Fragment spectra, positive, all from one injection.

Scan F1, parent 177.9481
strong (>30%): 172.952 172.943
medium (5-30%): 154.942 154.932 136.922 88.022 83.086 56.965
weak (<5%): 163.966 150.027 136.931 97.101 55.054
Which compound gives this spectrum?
Unassigned. Retention time: 0.9 min.

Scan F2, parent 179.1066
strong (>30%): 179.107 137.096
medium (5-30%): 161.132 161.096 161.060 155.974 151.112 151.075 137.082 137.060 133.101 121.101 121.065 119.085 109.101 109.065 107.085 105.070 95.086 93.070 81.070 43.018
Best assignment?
Ion formula C11H15O2+; adduct and structure open. Likely class: Organooxygen compounds. Estimated probability 1.00. Retention time: 0.6 min.
Peak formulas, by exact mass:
  179.107 = C11H15O2+ precursor
  161.096 = C11H13O+
  151.112 = C10H15O+
  151.075 = C9H11O2+
  137.060 = C8H9O2+
  133.101 = C10H13+
  121.065 = C8H9O+
  119.085 = C9H11+
  109.101 = C8H13+
  109.065 = C7H9O+
  107.085 = C8H11+
  105.070 = C8H9+
  95.086 = C7H11+
  93.070 = C7H9+
  81.070 = C6H9+
  43.018 = C2H3O+

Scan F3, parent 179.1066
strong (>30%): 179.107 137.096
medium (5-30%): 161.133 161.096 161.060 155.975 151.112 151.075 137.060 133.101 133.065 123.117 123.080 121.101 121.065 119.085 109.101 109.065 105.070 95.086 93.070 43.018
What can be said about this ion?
Ion formula C11H15O2+; adduct and structure open. Likely class: Organooxygen compounds. Estimated probability 1.00. Retention time: 0.2 min.
Peak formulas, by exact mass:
  179.107 = C11H15O2+ precursor
  161.096 = C11H13O+
  151.112 = C10H15O+
  151.075 = C9H11O2+
  137.060 = C8H9O2+
  133.101 = C10H13+
  133.065 = C9H9O+
  121.065 = C8H9O+
  119.085 = C9H11+
  109.101 = C8H13+
  109.065 = C7H9O+
  105.070 = C8H9+
  95.086 = C7H11+
  93.070 = C7H9+
  43.018 = C2H3O+

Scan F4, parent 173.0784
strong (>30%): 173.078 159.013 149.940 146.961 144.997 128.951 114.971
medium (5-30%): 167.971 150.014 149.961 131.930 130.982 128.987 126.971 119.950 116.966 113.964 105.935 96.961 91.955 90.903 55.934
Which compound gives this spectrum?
Unknown. Retention time: 0.9 min.

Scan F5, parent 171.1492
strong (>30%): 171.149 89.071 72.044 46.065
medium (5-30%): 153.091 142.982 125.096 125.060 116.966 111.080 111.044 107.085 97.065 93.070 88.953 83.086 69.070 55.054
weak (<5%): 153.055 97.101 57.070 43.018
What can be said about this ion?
Ion C9H19N2O+, likely [M+H]+ of C9H18N2O; structure open. Estimated probability 0.95. Retention time: 0.2 min.
Structure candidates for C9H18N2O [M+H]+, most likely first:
  3-Cyclohexyl-1,1-dimethylurea, CN(C)C(=O)NC1CCCCC1 36%
  not listed 64%
Peak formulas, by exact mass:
  171.149 = C9H19N2O+ precursor
  111.080 = C7H11O+
  107.085 = C8H11+
  97.101 = C7H13+
  97.065 = C6H9O+
  93.070 = C7H9+
  89.071 = C3H9N2O+
  83.086 = C6H11+
  72.044 = C3H6NO+
  69.070 = C5H9+
  57.070 = C4H9+
  55.054 = C4H7+
  46.065 = C2H8N+
  43.018 = C2H3O+

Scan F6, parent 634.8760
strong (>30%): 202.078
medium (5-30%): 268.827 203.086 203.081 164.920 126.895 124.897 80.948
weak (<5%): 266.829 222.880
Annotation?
Not annotated. Retention time: 0.8 min.

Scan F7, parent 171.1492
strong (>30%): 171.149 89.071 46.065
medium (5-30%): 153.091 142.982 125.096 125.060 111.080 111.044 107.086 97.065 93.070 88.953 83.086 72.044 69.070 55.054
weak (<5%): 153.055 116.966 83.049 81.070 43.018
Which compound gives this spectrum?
Ion C9H19N2O+, likely [M+H]+ of C9H18N2O; structure open. Estimated probability 0.95. Retention time: 0.3 min.
Structure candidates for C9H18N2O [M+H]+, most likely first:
  3-Cyclohexyl-1,1-dimethylurea, CN(C)C(=O)NC1CCCCC1 36%
  not listed 64%
Peak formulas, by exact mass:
  171.149 = C9H19N2O+ precursor
  111.080 = C7H11O+
  107.086 = C8H11+
  97.065 = C6H9O+
  93.070 = C7H9+
  89.071 = C3H9N2O+
  83.086 = C6H11+
  83.049 = C5H7O+
  81.070 = C6H9+
  72.044 = C3H6NO+
  69.070 = C5H9+
  55.054 = C4H7+
  46.065 = C2H8N+
  43.018 = C2H3O+

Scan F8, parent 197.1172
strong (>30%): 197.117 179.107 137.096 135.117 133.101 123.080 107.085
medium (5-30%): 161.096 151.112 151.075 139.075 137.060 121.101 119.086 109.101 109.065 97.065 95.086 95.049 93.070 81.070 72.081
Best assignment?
Ion formula C11H17O3+; adduct and structure open. Estimated probability 1.00. Retention time: 0.5 min.
Peak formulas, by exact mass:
  197.117 = C11H17O3+ precursor
  179.107 = C11H15O2+
  161.096 = C11H13O+
  151.112 = C10H15O+
  151.075 = C9H11O2+
  139.075 = C8H11O2+
  137.060 = C8H9O2+
  135.117 = C10H15+
  133.101 = C10H13+
  119.086 = C9H11+
  109.101 = C8H13+
  109.065 = C7H9O+
  107.085 = C8H11+
  97.065 = C6H9O+
  95.086 = C7H11+
  95.049 = C6H7O+
  93.070 = C7H9+
  81.070 = C6H9+

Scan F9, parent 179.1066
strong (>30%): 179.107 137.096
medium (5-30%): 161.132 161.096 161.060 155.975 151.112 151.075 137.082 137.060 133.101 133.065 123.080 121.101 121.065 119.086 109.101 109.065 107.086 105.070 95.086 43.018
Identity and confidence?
Ion formula C11H15O2+; adduct and structure open. Likely class: Organooxygen compounds. Estimated probability 1.00. Retention time: 0.4 min.
Peak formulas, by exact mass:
  179.107 = C11H15O2+ precursor
  161.096 = C11H13O+
  151.112 = C10H15O+
  151.075 = C9H11O2+
  137.060 = C8H9O2+
  133.101 = C10H13+
  133.065 = C9H9O+
  121.065 = C8H9O+
  119.086 = C9H11+
  109.101 = C8H13+
  109.065 = C7H9O+
  107.086 = C8H11+
  105.070 = C8H9+
  95.086 = C7H11+
  43.018 = C2H3O+

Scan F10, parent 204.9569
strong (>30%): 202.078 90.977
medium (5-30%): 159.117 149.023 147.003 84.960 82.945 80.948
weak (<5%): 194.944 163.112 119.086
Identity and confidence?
Unassigned. Retention time: 0.7 min.

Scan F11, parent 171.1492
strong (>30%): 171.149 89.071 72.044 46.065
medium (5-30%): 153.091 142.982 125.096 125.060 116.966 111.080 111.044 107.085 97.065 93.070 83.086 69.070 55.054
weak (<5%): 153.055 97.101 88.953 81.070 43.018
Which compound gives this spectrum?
Ion C9H19N2O+, likely [M+H]+ of C9H18N2O; structure open. Estimated probability 0.95. Retention time: 0.5 min.
Structure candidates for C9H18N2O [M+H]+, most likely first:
  3-Cyclohexyl-1,1-dimethylurea, CN(C)C(=O)NC1CCCCC1 36%
  not listed 64%
Peak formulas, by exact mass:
  171.149 = C9H19N2O+ precursor
  111.080 = C7H11O+
  107.085 = C8H11+
  97.101 = C7H13+
  97.065 = C6H9O+
  93.070 = C7H9+
  89.071 = C3H9N2O+
  83.086 = C6H11+
  81.070 = C6H9+
  72.044 = C3H6NO+
  69.070 = C5H9+
  55.054 = C4H7+
  46.065 = C2H8N+
  43.018 = C2H3O+

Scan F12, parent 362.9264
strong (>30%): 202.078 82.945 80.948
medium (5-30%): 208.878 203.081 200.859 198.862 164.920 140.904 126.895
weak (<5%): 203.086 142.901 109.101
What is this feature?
Not annotated. Retention time: 0.7 min.

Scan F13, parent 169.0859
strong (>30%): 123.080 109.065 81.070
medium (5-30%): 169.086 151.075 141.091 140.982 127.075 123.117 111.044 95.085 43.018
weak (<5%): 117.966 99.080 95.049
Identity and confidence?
Ion formula C9H13O3+; adduct and structure open. Estimated probability 1.00. Retention time: 0.6 min.
Structure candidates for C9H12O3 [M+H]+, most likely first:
  3-methyl-2-(3-oxobutyl)-2H-furan-5-one, CC(=O)CCC1OC(=O)C=C1C 9%
  Epoxyoxophorone, CC1(C)CC(=O)C2OC2(C)C1=O 4%
  2-(3-oxobutyl)cyclopentane-1,3-dione, CC(=O)CCC1C(=O)CCC1=O 3%
  CC(=O)CCC1=C(C)COC1=O (in silico) 3%
  not listed 81%
Peak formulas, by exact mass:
  169.086 = C9H13O3+ precursor
  151.075 = C9H11O2+
  141.091 = C8H13O2+
  127.075 = C7H11O2+
  111.044 = C6H7O2+
  109.065 = C7H9O+
  99.080 = C6H11O+
  95.085 = C7H11+
  95.049 = C6H7O+
  81.070 = C6H9+
  43.018 = C2H3O+

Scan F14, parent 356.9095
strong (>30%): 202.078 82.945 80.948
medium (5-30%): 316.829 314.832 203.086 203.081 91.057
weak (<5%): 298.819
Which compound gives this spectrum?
Unknown. Retention time: 0.7 min.

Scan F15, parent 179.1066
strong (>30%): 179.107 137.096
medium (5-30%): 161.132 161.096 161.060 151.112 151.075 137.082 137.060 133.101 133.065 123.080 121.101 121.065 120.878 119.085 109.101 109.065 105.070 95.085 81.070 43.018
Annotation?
Ion formula C11H15O2+; adduct and structure open. Likely class: Organooxygen compounds. Estimated probability 1.00. Retention time: 0.8 min.
Peak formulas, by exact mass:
  179.107 = C11H15O2+ precursor
  161.096 = C11H13O+
  151.112 = C10H15O+
  151.075 = C9H11O2+
  137.060 = C8H9O2+
  133.101 = C10H13+
  133.065 = C9H9O+
  121.065 = C8H9O+
  119.085 = C9H11+
  109.101 = C8H13+
  109.065 = C7H9O+
  105.070 = C8H9+
  95.085 = C7H11+
  81.070 = C6H9+
  43.018 = C2H3O+

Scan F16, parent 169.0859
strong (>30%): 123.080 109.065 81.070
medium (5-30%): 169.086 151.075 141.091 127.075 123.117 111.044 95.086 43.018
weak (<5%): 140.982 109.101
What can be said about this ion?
Ion C9H13O3+, likely [M+H]+ of C9H12O3; structure open. Estimated probability 0.82. Retention time: 0.5 min.
Structure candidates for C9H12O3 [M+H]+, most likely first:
  3-methyl-2-(3-oxobutyl)-2H-furan-5-one, CC(=O)CCC1OC(=O)C=C1C 27%
  3,5-dimethyl-5-(2-oxopropyl)furan-2-one, CC(=O)CC1(C)C=C(C)C(=O)O1 14%
  CC(=O)CCC1=C(C)COC1=O (in silico) 5%
  not listed 54%
Peak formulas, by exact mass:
  169.086 = C9H13O3+ precursor
  151.075 = C9H11O2+
  141.091 = C8H13O2+
  127.075 = C7H11O2+
  111.044 = C6H7O2+
  109.065 = C7H9O+
  95.086 = C7H11+
  81.070 = C6H9+
  43.018 = C2H3O+

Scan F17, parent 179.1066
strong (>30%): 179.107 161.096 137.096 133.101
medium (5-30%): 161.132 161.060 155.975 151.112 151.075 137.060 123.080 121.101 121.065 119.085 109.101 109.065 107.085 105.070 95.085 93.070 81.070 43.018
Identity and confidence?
Ion formula C11H15O2+; adduct and structure open. Likely class: Organooxygen compounds. Estimated probability 1.00. Retention time: 0.3 min.
Peak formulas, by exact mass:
  179.107 = C11H15O2+ precursor
  161.096 = C11H13O+
  151.112 = C10H15O+
  151.075 = C9H11O2+
  137.060 = C8H9O2+
  133.101 = C10H13+
  121.065 = C8H9O+
  119.085 = C9H11+
  109.101 = C8H13+
  109.065 = C7H9O+
  107.085 = C8H11+
  105.070 = C8H9+
  95.085 = C7H11+
  93.070 = C7H9+
  81.070 = C6H9+
  43.018 = C2H3O+

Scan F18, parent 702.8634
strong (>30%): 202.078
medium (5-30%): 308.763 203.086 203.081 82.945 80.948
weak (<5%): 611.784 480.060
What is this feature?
Not annotated. Retention time: 0.7 min.

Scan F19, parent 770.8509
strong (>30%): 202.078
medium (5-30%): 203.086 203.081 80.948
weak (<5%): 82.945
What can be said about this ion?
Not annotated. Retention time: 0.7 min.

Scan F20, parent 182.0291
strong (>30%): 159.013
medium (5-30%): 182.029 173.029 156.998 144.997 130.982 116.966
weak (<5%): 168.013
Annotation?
Not annotated. Retention time: 0.9 min.

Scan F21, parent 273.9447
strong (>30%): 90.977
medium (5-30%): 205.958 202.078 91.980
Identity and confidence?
Not annotated. Retention time: 0.7 min.

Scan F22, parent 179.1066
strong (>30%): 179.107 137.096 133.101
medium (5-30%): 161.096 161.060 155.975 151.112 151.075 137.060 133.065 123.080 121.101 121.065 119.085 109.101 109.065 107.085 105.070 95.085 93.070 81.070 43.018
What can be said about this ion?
Ion formula C11H15O2+; adduct and structure open. Likely class: Organooxygen compounds. Estimated probability 1.00. Retention time: 0.5 min.
Peak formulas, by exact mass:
  179.107 = C11H15O2+ precursor
  161.096 = C11H13O+
  151.112 = C10H15O+
  151.075 = C9H11O2+
  137.060 = C8H9O2+
  133.101 = C10H13+
  133.065 = C9H9O+
  121.065 = C8H9O+
  119.085 = C9H11+
  109.101 = C8H13+
  109.065 = C7H9O+
  107.085 = C8H11+
  105.070 = C8H9+
  95.085 = C7H11+
  93.070 = C7H9+
  81.070 = C6H9+
  43.018 = C2H3O+

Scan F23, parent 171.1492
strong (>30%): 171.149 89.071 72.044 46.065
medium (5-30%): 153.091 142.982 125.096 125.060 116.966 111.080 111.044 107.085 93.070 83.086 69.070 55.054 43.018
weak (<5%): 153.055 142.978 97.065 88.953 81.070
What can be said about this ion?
Ion C9H19N2O+, likely [M+H]+ of C9H18N2O; structure open. Estimated probability 0.95. Retention time: 0.4 min.
Structure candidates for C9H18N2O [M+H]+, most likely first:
  3-Cyclohexyl-1,1-dimethylurea, CN(C)C(=O)NC1CCCCC1 36%
  not listed 64%
Peak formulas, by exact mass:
  171.149 = C9H19N2O+ precursor
  111.080 = C7H11O+
  107.085 = C8H11+
  97.065 = C6H9O+
  93.070 = C7H9+
  89.071 = C3H9N2O+
  83.086 = C6H11+
  81.070 = C6H9+
  72.044 = C3H6NO+
  69.070 = C5H9+
  55.054 = C4H7+
  46.065 = C2H8N+
  43.018 = C2H3O+

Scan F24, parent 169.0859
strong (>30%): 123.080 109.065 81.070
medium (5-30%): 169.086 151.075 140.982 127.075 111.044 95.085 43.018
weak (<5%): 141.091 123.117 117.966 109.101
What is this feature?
Ion C9H13O3+, likely [M+H]+ of C9H12O3; structure open. Estimated probability 0.82. Retention time: 0.4 min.
Structure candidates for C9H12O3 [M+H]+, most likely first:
  3-methyl-2-(3-oxobutyl)-2H-furan-5-one, CC(=O)CCC1OC(=O)C=C1C 27%
  3,5-dimethyl-5-(2-oxopropyl)furan-2-one, CC(=O)CC1(C)C=C(C)C(=O)O1 14%
  CC(=O)CCC1=C(C)COC1=O (in silico) 5%
  not listed 54%
Peak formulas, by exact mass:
  169.086 = C9H13O3+ precursor
  151.075 = C9H11O2+
  141.091 = C8H13O2+
  127.075 = C7H11O2+
  111.044 = C6H7O2+
  109.065 = C7H9O+
  95.085 = C7H11+
  81.070 = C6H9+
  43.018 = C2H3O+

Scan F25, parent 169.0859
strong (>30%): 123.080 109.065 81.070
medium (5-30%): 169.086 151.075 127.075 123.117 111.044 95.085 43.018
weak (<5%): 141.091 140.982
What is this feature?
Ion C9H13O3+, likely [M+H]+ of C9H12O3; structure open. Estimated probability 0.83. Retention time: 0.2 min.
Structure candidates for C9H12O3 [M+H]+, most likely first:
  3-methyl-2-(3-oxobutyl)-2H-furan-5-one, CC(=O)CCC1OC(=O)C=C1C 27%
  3,5-dimethyl-5-(2-oxopropyl)furan-2-one, CC(=O)CC1(C)C=C(C)C(=O)O1 14%
  CC(=O)CCC1=C(C)COC1=O (in silico) 5%
  not listed 54%
Peak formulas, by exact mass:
  169.086 = C9H13O3+ precursor
  151.075 = C9H11O2+
  141.091 = C8H13O2+
  127.075 = C7H11O2+
  111.044 = C6H7O2+
  109.065 = C7H9O+
  95.085 = C7H11+
  81.070 = C6H9+
  43.018 = C2H3O+

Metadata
Instrument: Orbitrap Exploris 120
Study design: Interlaboratory LC-MS comparison of marine dissolved organic matter and algal extracts. Samples include an algal extract, a marine DOM sample, and mixtures of the two at different ratios, measured in triplicate with blanks and QC.
Run type: blank
Method: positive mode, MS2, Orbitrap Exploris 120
Data set: DOM Interlab LCMS Study - Lab 19
Repository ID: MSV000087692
